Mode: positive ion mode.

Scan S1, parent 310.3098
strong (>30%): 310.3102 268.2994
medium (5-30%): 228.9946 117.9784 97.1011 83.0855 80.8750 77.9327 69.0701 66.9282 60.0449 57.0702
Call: Ion formula C20H40NO+; adduct and structure open. Observed at 13.9 min.
Candidates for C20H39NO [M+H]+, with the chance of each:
  0.20 N-[(Z)-octadec-9-enyl]acetamide, CCCCCCCCC=CCCCCCCCCNC(C)=O
  0.80 other
Fragment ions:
  57.0702 C4H9+
  60.0449 C2H6NO+
  69.0701 C5H9+
  83.0855 C6H11+
  97.1011 C7H13+
  268.2994 C18H38N+ loss of C2H2O
  310.3102 precursor

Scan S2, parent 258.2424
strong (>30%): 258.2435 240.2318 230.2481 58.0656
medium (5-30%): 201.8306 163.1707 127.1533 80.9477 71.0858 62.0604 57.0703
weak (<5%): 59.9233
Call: Likely formula C15H31NO2 ([M+H]+, ion C15H32NO2+). Observed at 10.6 min.
Candidates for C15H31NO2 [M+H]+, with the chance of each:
  0.20 CCCCCCCCCCCCN(C=O)CCO (in silico)
  0.80 other
Fragment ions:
  57.0703 C4H9+
  58.0656 C3H8N+
  62.0604 C2H8NO+
  71.0858 C5H11+
  230.2481 C14H32NO+ loss of CO
  240.2318 C15H30NO+ loss of H2O
  258.2435 precursor

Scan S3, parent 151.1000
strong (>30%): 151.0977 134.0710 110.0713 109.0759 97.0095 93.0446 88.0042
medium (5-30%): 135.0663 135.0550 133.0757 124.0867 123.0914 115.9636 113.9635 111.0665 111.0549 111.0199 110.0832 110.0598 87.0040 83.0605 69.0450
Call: Ion formula C7H11N4+; adduct and structure open. Observed at 13.9 min.
Fragment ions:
  69.0450 C3H5N2+ loss of C4H6N2
  83.0605 C4H7N2+ loss of C3H4N2
  93.0446 C5H5N2+ loss of C2H6N2
  109.0759 C6H9N2+ loss of CH2N2
  110.0713 C5H8N3+ loss of C2H3N
  111.0665 C4H7N4+ loss of C3H4
  124.0867 C6H10N3+ loss of HCN
  134.0710 C7H8N3+ loss of NH3
  135.0663 C6H7N4+ loss of CH4
  151.0977 precursor

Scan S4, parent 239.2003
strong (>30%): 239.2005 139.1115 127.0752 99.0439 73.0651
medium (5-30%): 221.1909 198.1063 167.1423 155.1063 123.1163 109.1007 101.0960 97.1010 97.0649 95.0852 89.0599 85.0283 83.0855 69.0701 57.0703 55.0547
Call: Ion formula C15H27O2+; adduct and structure open. Observed at 2.6 min.
Fragment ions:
  55.0547 C4H7+
  57.0703 C4H9+
  69.0701 C5H9+
  73.0651 C4H9O+
  83.0855 C6H11+
  85.0283 C4H5O2+
  95.0852 C7H11+
  97.0649 C6H9O+
  97.1010 C7H13+
  99.0439 C5H7O2+
  101.0960 C6H13O+
  109.1007 C8H13+
  123.1163 C9H15+
  127.0752 C7H11O2+
  139.1115 C9H15O+
  155.1063 C9H15O2+ loss of C6H12
  167.1423 C11H19O+ loss of C4H8O
  221.1909 C15H25O+ loss of H2O
  239.2005 precursor

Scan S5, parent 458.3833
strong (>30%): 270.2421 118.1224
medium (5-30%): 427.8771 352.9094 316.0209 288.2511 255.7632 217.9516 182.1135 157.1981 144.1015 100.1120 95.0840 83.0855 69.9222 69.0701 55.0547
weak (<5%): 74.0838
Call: Likely formula C26H51NO5 ([M+H]+, ion C26H52NO5+). Likely class: Fatty Acyls. Observed at 10.7 min.
Fragment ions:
  55.0547 C4H7+
  69.0701 C5H9+
  83.0855 C6H11+
  100.1120 C6H14N+
  118.1224 C6H16NO+
  144.1015 C7H14NO2+
  270.2421 C16H32NO2+

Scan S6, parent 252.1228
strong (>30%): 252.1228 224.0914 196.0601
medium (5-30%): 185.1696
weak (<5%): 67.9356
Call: Likely formula C13H17NO4 ([M+H]+, ion C13H18NO4+). Observed at 13.7 min.
Candidates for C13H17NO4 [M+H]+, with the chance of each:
  0.47 CCOC(=O)c1cc(C(=O)OCC)c(C)nc1C
  0.53 other
Fragment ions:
  196.0601 C9H10NO4+ loss of C4H8
  224.0914 C11H14NO4+ loss of C2H4
  252.1228 precursor

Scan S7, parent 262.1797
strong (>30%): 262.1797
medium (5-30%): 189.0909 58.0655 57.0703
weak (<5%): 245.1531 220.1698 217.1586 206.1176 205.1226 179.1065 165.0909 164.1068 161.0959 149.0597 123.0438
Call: Ion formula C16H24NO2+; adduct and structure open. Observed at 13.8 min.
Fragment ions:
  57.0703 C4H9+
  58.0655 C3H8N+
  149.0597 C9H9O2+
  161.0959 C11H13O+
  164.1068 C10H14NO+ loss of C6H10O
  165.0909 C10H13O2+ loss of C6H11N
  179.1065 C11H15O2+ loss of C5H9N
  189.0909 C12H13O2+ loss of C4H11N
  205.1226 C13H17O2+ loss of C3H7N
  206.1176 C12H16NO2+ loss of C4H8
  217.1586 C15H21O+ loss of CH3NO
  220.1698 C14H22NO+ loss of C2H2O
  245.1531 C16H21O2+ loss of NH3
  262.1797 precursor

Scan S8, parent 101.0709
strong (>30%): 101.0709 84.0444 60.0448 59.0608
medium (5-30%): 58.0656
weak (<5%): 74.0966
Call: Best ion formula, uncertain: C4H9N2O+. Observed at 13.8 min.
Fragment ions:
  58.0656 C3H8N+ loss of HNCO
  59.0608 C2H7N2+ loss of C2H2O
  60.0448 C2H6NO+ loss of C2H3N
  84.0444 C4H6NO+ loss of NH3
  101.0709 precursor

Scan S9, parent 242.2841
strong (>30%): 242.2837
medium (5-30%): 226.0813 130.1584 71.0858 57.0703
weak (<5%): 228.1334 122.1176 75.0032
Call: Ion formula C16H36N+; adduct and structure open. Likely class: Organonitrogen compounds. Observed at 2.4 min.
Fragment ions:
  57.0703 C4H9+
  71.0858 C5H11+
  130.1584 C8H20N+
  242.2837 precursor

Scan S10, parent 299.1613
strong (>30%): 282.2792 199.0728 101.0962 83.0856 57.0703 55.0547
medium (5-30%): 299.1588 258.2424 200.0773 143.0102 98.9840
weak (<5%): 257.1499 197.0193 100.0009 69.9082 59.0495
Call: [M+H]+, C12H27O6P, CCCCOCCOP(=O)(O)OCCOCCCC, Bis(2-butoxyethyl) hydrogen phosphate [level 2] Isomers are not excluded. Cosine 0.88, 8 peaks. Observed at 10.6 min.
Fragment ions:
  55.0547 C4H7+
  57.0703 C4H9+ from *CCCC
  59.0495 C3H7O+
  83.0856 C6H11+
  98.9840 H4O4P+
  101.0962 C6H13O+ from *CCOCCCC
  143.0102 C2H8O5P+
  199.0728 C6H16O5P+ from *OP(=O)(O)OCCOCCCC
  299.1588 precursor

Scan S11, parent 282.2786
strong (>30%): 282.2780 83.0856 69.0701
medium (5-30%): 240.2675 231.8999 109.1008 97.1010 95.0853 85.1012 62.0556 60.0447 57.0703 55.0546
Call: Ion formula C18H36NO+; adduct and structure open. Observed at 10.5 min.
Candidates, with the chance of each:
  0.29 N-[(E)-hexadec-2-enyl]acetamide, CCCCCCCCCCCCCC=CCNC(C)=O as [M+H]+
  0.08 N-[(2S,3R)-3-hydroxyhexadecan-2-yl]acetamide, CCCCCCCCCCCCCC(O)C(C)NC(C)=O as [M+H-H2O]+
  0.63 other
Fragment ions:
  55.0546 C4H7+
  57.0703 C4H9+
  60.0447 C2H6NO+
  69.0701 C5H9+
  83.0856 C6H11+
  85.1012 C6H13+
  95.0853 C7H11+
  97.1010 C7H13+
  109.1008 C8H13+
  240.2675 C16H34N+ loss of C2H2O
  282.2780 precursor

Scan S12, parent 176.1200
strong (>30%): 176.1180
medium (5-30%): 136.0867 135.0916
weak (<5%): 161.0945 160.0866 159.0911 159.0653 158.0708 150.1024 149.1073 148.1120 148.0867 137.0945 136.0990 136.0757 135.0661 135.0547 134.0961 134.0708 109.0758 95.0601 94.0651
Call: Ion formula C10H14N3+; adduct and structure open. Observed at 13.8 min.
Fragment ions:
  94.0651 C6H8N+ loss of C4H6N2
  95.0601 C5H7N2+ loss of C5H7N
  109.0758 C6H9N2+ loss of C4H5N
  134.0708 C7H8N3+ loss of C3H6
  134.0961 C9H12N+ loss of CH2N2
  135.0916 C8H11N2+ loss of C2H3N
  136.0867 C7H10N3+ loss of C3H4
  136.0990 C8H12N2+•
  137.0945 C7H11N3+•
  148.0867 C8H10N3+ loss of C2H4
  149.1073 C9H13N2+ loss of HCN
  150.1024 C8H12N3+ loss of C2H2
  159.0911 C10H11N2+ loss of NH3
  160.0866 C9H10N3+ loss of CH4
  161.0945 C9H11N3+•
  176.1180 precursor

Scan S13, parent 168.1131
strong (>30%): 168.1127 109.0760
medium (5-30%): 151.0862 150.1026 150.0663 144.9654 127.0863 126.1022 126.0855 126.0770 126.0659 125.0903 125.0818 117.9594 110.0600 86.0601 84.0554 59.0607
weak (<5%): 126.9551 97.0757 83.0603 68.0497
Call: Likely formula C8H13N3O ([M+H]+, ion C8H14N3O+). Observed at 13.9 min.
Fragment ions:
  59.0607 C2H7N2+
  68.0497 C4H6N+
  83.0603 C4H7N2+ loss of C4H7NO
  84.0554 C3H6N3+ loss of C5H8O
  86.0601 C4H8NO+ loss of C4H6N2
  97.0757 C5H9N2+ loss of C3H5NO
  109.0760 C6H9N2+ loss of C2H5NO
  110.0600 C6H8NO+ loss of C2H6N2
  126.0659 C5H8N3O+ loss of C3H6
  126.1022 C6H12N3+ loss of C2H2O
  127.0863 C6H11N2O+ loss of C2H3N
  150.1026 C8H12N3+ loss of H2O
  151.0862 C8H11N2O+ loss of NH3
  168.1127 precursor

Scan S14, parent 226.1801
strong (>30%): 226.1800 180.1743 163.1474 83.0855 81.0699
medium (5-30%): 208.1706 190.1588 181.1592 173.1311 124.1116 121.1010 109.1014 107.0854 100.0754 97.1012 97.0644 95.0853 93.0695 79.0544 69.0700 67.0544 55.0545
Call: Ion formula C13H24NO2+; adduct and structure open. Observed at 10.2 min.
Fragment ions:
  55.0545 C4H7+
  67.0544 C5H7+
  69.0700 C5H9+
  79.0544 C6H7+
  81.0699 C6H9+
  83.0855 C6H11+
  93.0695 C7H9+
  95.0853 C7H11+
  97.0644 C6H9O+
  97.1012 C7H13+
  100.0754 C5H10NO+
  107.0854 C8H11+
  109.1014 C8H13+
  121.1010 C9H13+
  124.1116 C8H14N+
  163.1474 C12H19+ loss of CH5NO2
  180.1743 C12H22N+ loss of CH2O2
  181.1592 C12H21O+ loss of CH3NO
  190.1588 C13H20N+ loss of 2 H2O
  226.1800 precursor

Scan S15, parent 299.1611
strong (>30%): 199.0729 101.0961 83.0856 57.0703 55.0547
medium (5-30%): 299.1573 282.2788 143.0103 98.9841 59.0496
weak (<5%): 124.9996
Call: [M+H]+, C12H27O6P, CCCCOCCOP(=O)(O)OCCOCCCC, Bis(2-butoxyethyl) hydrogen phosphate [level 2] Regioisomers cannot be ruled out by MS2. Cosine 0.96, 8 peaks. Observed at 2.6 min.
Fragment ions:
  55.0547 C4H7+
  57.0703 C4H9+ from *CCCC
  59.0496 C3H7O+
  83.0856 C6H11+
  98.9841 H4O4P+
  101.0961 C6H13O+ from *CCOCCCC
  143.0103 C2H8O5P+
  199.0729 C6H16O5P+ from *OP(=O)(O)OCCOCCCC

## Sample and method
Mass spectrometer: Q Exactive
Run type: blank
Method: C18 positive mode Q Exactive
Dataset: ONR Primary - Human-Plasma
Tags: GNPS, metabolomics, sleep, humans
